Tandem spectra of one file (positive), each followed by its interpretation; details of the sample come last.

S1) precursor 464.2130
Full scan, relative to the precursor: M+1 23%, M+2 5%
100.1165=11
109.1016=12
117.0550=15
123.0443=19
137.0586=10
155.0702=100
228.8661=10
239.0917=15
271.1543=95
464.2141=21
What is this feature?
Best ion formula, uncertain: C20H34NO11+. tR 2.0 min. Collision energy 30.
Peak formulas, by exact mass: 109.1016 = C8H13+ | 117.0550 = C5H9O3+ | 123.0443 = C7H7O2+ | 155.0702 = C8H11O3+ | 239.0917 = C12H15O5+ | 271.1543 = C14H23O5+ | 464.2141 = precursor

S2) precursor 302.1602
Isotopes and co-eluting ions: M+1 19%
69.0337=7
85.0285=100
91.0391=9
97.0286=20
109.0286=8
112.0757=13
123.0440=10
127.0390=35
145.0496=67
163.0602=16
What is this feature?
Ion formula C14H24NO6+; adduct and structure open. Likely class: Organooxygen compounds. tR 2.0 min. Collision energy 30.
Peak formulas, by exact mass: 69.0337 = C4H5O+ | 85.0285 = C4H5O2+ | 91.0391 = C3H7O3+ | 97.0286 = C5H5O2+ | 109.0286 = C6H5O2+ | 123.0440 = C7H7O2+ | 127.0390 = C6H7O3+ | 145.0496 = C6H9O4+ | 163.0602 = C6H11O5+

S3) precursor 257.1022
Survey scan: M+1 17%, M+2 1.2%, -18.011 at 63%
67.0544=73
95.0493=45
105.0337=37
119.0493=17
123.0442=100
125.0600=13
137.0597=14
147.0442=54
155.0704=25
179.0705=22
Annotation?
Ion formula C12H17O6+; adduct and structure open. tR 2.0 min. Collision energy 30.
Chance of each structure for C12H16O6 [M+H]+: C=C(OC1CC(C(=O)OC)=CCC1O)C(=O)OC, p=0.15 | COC(=O)C1=CC2OC(C)(C(=O)OC)OC2CC1, p=0.09 | something else, p=0.76
Peak formulas, by exact mass: 67.0544 = C5H7+ | 95.0493 = C6H7O+ | 105.0337 = C7H5O+ | 119.0493 = C8H7O+ | 123.0442 = C7H7O2+ | 125.0600 = C7H9O2+ | 137.0597 = C8H9O2+ | 147.0442 = C9H7O2+ | 155.0704 = C8H11O3+ | 179.0705 = C10H11O3+ (C2H6O3 lost)

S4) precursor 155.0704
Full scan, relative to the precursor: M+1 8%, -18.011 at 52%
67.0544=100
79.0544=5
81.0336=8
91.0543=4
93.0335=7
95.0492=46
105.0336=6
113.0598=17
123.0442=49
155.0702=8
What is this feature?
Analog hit: Vanylglycol | COc1cc(C(O)CO)ccc1O | [M+H-H2O]+ | delta -12.0000 | -C. That gives C8H11O3+. Treat the relationship as a lead only. Possibly an in-source product of S1. tR 2.0 min. Collision energy 30.
Peak formulas, by exact mass: 67.0544 = C5H7+ (C3H4O3 lost) | 79.0544 = C6H7+ (C2H4O3 lost) | 81.0336 = C5H5O+ (C3H6O2 lost) | 91.0543 = C7H7+ (CH2O2 + H2O lost) | 93.0335 = C6H5O+ (C2H6O2 lost) | 95.0492 = C6H7O+ (C2H4O2 lost) | 113.0598 = C6H9O2+ (C2H2O lost) | 123.0442 = C7H7O2+ (CH4O lost) | 155.0702 = precursor

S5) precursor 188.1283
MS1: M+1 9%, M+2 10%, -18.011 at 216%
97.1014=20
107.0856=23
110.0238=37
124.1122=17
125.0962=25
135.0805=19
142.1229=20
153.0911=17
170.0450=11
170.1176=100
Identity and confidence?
Ion C9H18NO3+, likely [M+H]+ of C9H17NO3; structure open. Likely class: Fatty Acyls. tR 2.0 min. Collision energy 30.
Chance of each structure for C9H17NO3 [M+H]+: 9-amino-9-oxononanoic acid, NC(=O)CCCCCCCC(=O)O, p=0.34 | 8-amino-7-oxononanoic acid, CC(N)C(=O)CCCCCC(=O)O, p=0.07 | 8-amino-2-methyl-8-oxooctanoic acid, CC(CCCCCC(N)=O)C(=O)O, p=0.05 | something else, p=0.54
Peak formulas, by exact mass: 97.1014 = C7H13+ (C2H5NO3 lost) | 107.0856 = C8H11+ (CH7NO3 lost) | 124.1122 = C8H14N+ (CH2O2 + H2O lost) | 125.0962 = C8H13O+ (CH5NO2 lost) | 135.0805 = C9H11O+ (2 H2O + NH3 lost) | 142.1229 = C8H16NO+ (CH2O2 lost) | 153.0911 = C9H13O2+ (H2O + NH3 lost) | 170.1176 = C9H16NO2+ (H2O lost)

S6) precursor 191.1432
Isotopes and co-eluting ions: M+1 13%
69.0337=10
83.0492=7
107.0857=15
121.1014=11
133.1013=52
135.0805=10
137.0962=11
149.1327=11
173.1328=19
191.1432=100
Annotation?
Ion formula C13H19O+; adduct and structure open. May be an in-source fragment. tR 2.0 min. Collision energy 30.
Peak formulas, by exact mass: 69.0337 = C4H5O+ | 83.0492 = C5H7O+ | 107.0857 = C8H11+ (C5H8O lost) | 121.1014 = C9H13+ (C4H6O lost) | 133.1013 = C10H13+ (C3H6O lost) | 135.0805 = C9H11O+ (C4H8 lost) | 137.0962 = C9H13O+ (C4H6 lost) | 149.1327 = C11H17+ (C2H2O lost) | 173.1328 = C13H17+ (H2O lost) | 191.1432 = precursor

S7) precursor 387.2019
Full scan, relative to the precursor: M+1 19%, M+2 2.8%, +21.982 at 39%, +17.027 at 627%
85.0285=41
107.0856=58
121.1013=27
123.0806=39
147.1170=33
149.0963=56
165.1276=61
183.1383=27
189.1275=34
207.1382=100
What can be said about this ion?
Ion formula C19H31O8+; adduct and structure open. tR 2.0 min. Collision energy 30.
Peak formulas, by exact mass: 85.0285 = C4H5O2+ | 107.0856 = C8H11+ | 121.1013 = C9H13+ | 123.0806 = C8H11O+ | 147.1170 = C11H15+ | 149.0963 = C10H13O+ | 165.1276 = C11H17O+ | 183.1383 = C11H19O2+ | 189.1275 = C13H17O+ | 207.1382 = C13H19O2+

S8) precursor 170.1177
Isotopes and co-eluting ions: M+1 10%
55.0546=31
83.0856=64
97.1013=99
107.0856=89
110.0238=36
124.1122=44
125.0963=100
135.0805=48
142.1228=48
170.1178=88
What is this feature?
Ion formula C9H16NO2+; adduct and structure open. tR 2.0 min. Collision energy 30.
Peak formulas, by exact mass: 55.0546 = C4H7+ | 83.0856 = C6H11+ (C3H5NO2 lost) | 97.1013 = C7H13+ (C2H3NO2 lost) | 107.0856 = C8H11+ (CH5NO2 lost) | 124.1122 = C8H14N+ (CH2O2 lost) | 125.0963 = C8H13O+ (CH3NO lost) | 135.0805 = C9H11O+ (H2O + NH3 lost) | 142.1228 = C8H16NO+ (CO lost) | 170.1178 = precursor

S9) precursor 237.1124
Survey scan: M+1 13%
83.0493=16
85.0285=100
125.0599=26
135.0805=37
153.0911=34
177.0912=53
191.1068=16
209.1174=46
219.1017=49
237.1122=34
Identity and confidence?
Ion C13H17O4+, likely [M+H]+ of C13H16O4; structure open. tR 2.0 min. Collision energy 30.
Chance of each structure for C13H16O4 [M+H]+: CC1(C)CC(=O)C2=C(C1)OC1OC(=O)CC21C, p=0.08 | CC1(C)CC(=O)C2=C(C1)OC1(C)OC(=O)CC21, p=0.05 | something else, p=0.87
Peak formulas, by exact mass: 83.0493 = C5H7O+ | 85.0285 = C4H5O2+ | 125.0599 = C7H9O2+ | 135.0805 = C9H11O+ | 153.0911 = C9H13O2+ (C4H4O2 lost) | 177.0912 = C11H13O2+ (C2H4O2 lost) | 191.1068 = C12H15O2+ (CH2O2 lost) | 209.1174 = C12H17O3+ (CO lost) | 219.1017 = C13H15O3+ (H2O lost) | 237.1122 = precursor

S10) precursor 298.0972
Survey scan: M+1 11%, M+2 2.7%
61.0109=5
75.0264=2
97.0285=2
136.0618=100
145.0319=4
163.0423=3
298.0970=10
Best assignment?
C11H15N5O3S, seen as [M+H]+. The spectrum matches 5'-methylthioadenosine, CSCC1OC(n2cnc3c(N)ncnc32)C(O)C1O (MSI level 2). A positional isomer or stereoisomer could give the same spectrum. Compound class: Nucleosides, nucleotides, and analogues / 5-deoxyribonucleosides. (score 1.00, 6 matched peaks). tR 2.1 min. Collision energy 30.
Peak formulas, by exact mass: 61.0109 = C2H5S+ | 75.0264 = C3H7S+ | 97.0285 = C5H5O2+ | 136.0618 = C5H6N5+ protonated adenine | 145.0319 = C6H9O2S+ | 163.0423 = C6H11O3S+ from *C1OC(CSC)C(O)C1O | 298.0970 = precursor

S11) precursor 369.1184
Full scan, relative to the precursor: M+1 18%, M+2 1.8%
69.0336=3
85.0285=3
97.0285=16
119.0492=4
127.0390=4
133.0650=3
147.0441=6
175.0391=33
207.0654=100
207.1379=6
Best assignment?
Ion formula C17H21O9+; adduct and structure open. Likely class: Cinnamic acids and derivatives. tR 2.1 min. Collision energy 30.
Peak formulas, by exact mass: 97.0285 = C5H5O2+ | 147.0441 = C9H7O2+ | 175.0391 = C10H7O3+ | 207.0654 = C11H11O4+ | 207.1379 = C13H19O2+

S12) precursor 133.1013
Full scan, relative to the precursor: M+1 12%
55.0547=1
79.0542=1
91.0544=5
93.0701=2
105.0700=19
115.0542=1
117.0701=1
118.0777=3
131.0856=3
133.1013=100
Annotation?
Ion formula C10H13+; adduct and structure open. tR 2.1 min. Collision energy 30.
Peak formulas, by exact mass: 55.0547 = C4H7+ (C6H6 lost) | 79.0542 = C6H7+ (C4H6 lost) | 91.0544 = C7H7+ (C3H6 lost) | 93.0701 = C7H9+ (C3H4 lost) | 105.0700 = C8H9+ (C2H4 lost) | 117.0701 = C9H9+ (CH4 lost) | 118.0777 = C9H10+• | 133.1013 = precursor

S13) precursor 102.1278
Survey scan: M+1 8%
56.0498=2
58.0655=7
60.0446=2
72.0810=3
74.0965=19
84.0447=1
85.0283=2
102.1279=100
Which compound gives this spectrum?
Ion C6H16N+, likely [M+H]+ of C6H15N; structure open. Likely class: Organonitrogen compounds. tR 2.1 min. Collision energy 30.
Chance of each structure for C6H15N [M+H]+: Triethylamine, CCN(CC)CC, p=0.45 | something else, p=0.55
Peak formulas, by exact mass: 58.0655 = C3H8N+ (C3H8 lost) | 72.0810 = C4H10N+ (C2H6 lost) | 74.0965 = C4H12N+ (C2H4 lost) | 102.1279 = precursor

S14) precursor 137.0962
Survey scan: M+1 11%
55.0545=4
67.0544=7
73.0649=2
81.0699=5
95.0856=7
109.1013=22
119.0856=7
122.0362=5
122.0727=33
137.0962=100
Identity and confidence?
Ion formula C9H13O+; adduct and structure open. tR 2.1 min. Collision energy 30.
Peak formulas, by exact mass: 55.0545 = C4H7+ (C5H6O lost) | 67.0544 = C5H7+ (C4H6O lost) | 73.0649 = C4H9O+ (C5H4 lost) | 81.0699 = C6H9+ (C3H4O lost) | 95.0856 = C7H11+ (C2H2O lost) | 109.1013 = C8H13+ (CO lost) | 119.0856 = C9H11+ (H2O lost) | 122.0727 = C8H10O+• | 137.0962 = precursor

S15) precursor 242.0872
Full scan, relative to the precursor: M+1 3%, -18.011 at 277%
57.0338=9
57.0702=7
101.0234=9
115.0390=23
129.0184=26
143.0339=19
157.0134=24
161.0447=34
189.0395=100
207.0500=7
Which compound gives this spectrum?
Ion C7H16NO8+, likely [M+NH4]+ of C7H12O8; structure open. tR 2.1 min. Collision energy 30.
Chance of each structure for C7H12O8 [M+NH4]+: 2,3,5-trihydroxy-4-methoxyhexanedioic acid, COC(C(O)C(=O)O)C(O)C(O)C(=O)O, p=0.07 | 3,4,5,6-tetrahydroxy-4-methoxyoxane-2-carboxylic acid, COC1(O)C(O)C(O)OC(C(=O)O)C1O, p=0.04 | 3,4,5,6-tetrahydroxy-3-methoxyoxane-2-carboxylic acid, COC1(O)C(C(=O)O)OC(O)C(O)C1O, p=0.04 | 2,3,4-trihydroxy-5-methoxyhexanedioic acid, COC(C(=O)O)C(O)C(O)C(O)C(=O)O (in silico), p=0.03 | something else, p=0.82
Peak formulas, by exact mass: 57.0338 = C3H5O+ | 57.0702 = C4H9+ | 101.0234 = C4H5O3+ | 115.0390 = C5H7O3+ | 129.0184 = C5H5O4+ | 143.0339 = C6H7O4+ (CH9NO4 lost) | 157.0134 = C6H5O5+ (CH11NO3 lost) | 161.0447 = C6H9O5+ (CH7NO3 lost) | 189.0395 = C7H9O6+ (2 H2O + NH3 lost) | 207.0500 = C7H11O7+ (H2O + NH3 lost)

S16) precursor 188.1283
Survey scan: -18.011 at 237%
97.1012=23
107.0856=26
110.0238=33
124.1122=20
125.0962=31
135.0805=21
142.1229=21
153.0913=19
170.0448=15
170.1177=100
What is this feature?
Ion C9H18NO3+, likely [M+H]+ of C9H17NO3; structure open. tR 2.1 min. Collision energy 30.
Chance of each structure for C9H17NO3 [M+H]+: 9-amino-9-oxononanoic acid, NC(=O)CCCCCCCC(=O)O, p=0.34 | 8-amino-7-oxononanoic acid, CC(N)C(=O)CCCCCC(=O)O, p=0.07 | 8-amino-2-methyl-8-oxooctanoic acid, CC(CCCCCC(N)=O)C(=O)O, p=0.05 | something else, p=0.54
Peak formulas, by exact mass: 97.1012 = C7H13+ (C2H5NO3 lost) | 107.0856 = C8H11+ (CH7NO3 lost) | 124.1122 = C8H14N+ (CH2O2 + H2O lost) | 125.0962 = C8H13O+ (CH5NO2 lost) | 135.0805 = C9H11O+ (2 H2O + NH3 lost) | 142.1229 = C8H16NO+ (CH2O2 lost) | 153.0913 = C9H13O2+ (H2O + NH3 lost) | 170.1177 = C9H16NO2+ (H2O lost)

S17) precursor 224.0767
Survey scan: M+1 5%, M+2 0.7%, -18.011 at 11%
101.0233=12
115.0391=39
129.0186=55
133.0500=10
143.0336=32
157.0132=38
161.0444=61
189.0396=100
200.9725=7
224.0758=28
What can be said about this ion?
Ion C7H14NO7+, likely [M+NH4]+ of C7H10O7; structure open. tR 2.1 min. Collision energy 30.
Peak formulas, by exact mass: 101.0233 = C4H5O3+ | 115.0391 = C5H7O3+ | 129.0186 = C5H5O4+ (C2H9NO3 lost) | 133.0500 = C5H9O4+ (C2H5NO3 lost) | 143.0336 = C6H7O4+ (CH7NO3 lost) | 157.0132 = C6H5O5+ (CH9NO2 lost) | 161.0444 = C6H9O5+ (CH5NO2 lost) | 189.0396 = C7H9O6+ (H2O + NH3 lost) | 224.0758 = precursor

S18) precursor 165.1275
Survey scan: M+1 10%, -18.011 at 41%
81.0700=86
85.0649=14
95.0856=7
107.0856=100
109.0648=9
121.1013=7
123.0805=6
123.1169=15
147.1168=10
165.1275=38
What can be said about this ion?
Ion formula C11H17O+; adduct and structure open. tR 2.1 min. Collision energy 30.
Peak formulas, by exact mass: 81.0700 = C6H9+ (C5H8O lost) | 85.0649 = C5H9O+ (C6H8 lost) | 95.0856 = C7H11+ (C4H6O lost) | 107.0856 = C8H11+ (C3H6O lost) | 109.0648 = C7H9O+ (C4H8 lost) | 121.1013 = C9H13+ (C2H4O lost) | 123.0805 = C8H11O+ (C3H6 lost) | 123.1169 = C9H15+ (C2H2O lost) | 147.1168 = C11H15+ (H2O lost) | 165.1275 = precursor

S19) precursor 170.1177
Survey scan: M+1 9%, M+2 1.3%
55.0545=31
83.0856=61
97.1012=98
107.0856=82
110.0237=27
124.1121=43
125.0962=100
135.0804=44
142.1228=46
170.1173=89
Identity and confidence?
Ion formula C9H16NO2+; adduct and structure open. tR 2.1 min. Collision energy 30.
Peak formulas, by exact mass: 55.0545 = C4H7+ | 83.0856 = C6H11+ (C3H5NO2 lost) | 97.1012 = C7H13+ (C2H3NO2 lost) | 107.0856 = C8H11+ (CH5NO2 lost) | 124.1121 = C8H14N+ (CH2O2 lost) | 125.0962 = C8H13O+ (CH3NO lost) | 135.0804 = C9H11O+ (H2O + NH3 lost) | 142.1228 = C8H16NO+ (CO lost) | 170.1173 = precursor

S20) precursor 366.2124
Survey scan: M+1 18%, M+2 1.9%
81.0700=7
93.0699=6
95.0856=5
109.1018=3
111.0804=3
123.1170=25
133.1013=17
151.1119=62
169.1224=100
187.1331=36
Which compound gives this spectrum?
Ion C16H32NO8+, likely [M+NH4]+ of C16H28O8; structure open. tR 2.1 min. Collision energy 30.
Peak formulas, by exact mass: 81.0700 = C6H9+ | 93.0699 = C7H9+ | 95.0856 = C7H11+ | 123.1170 = C9H15+ | 133.1013 = C10H13+ | 151.1119 = C10H15O+ | 169.1224 = C10H17O2+ | 187.1331 = C10H19O3+

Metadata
Source: Arabidopsis thaliana
Mass spectrometer: Thermo Q Exactive HF hybrid Orbitrap
Material: plant tissue
Method: HILIC amide, positive mode
Dataset: Arabidopsis Nit1 knockout metabolomics
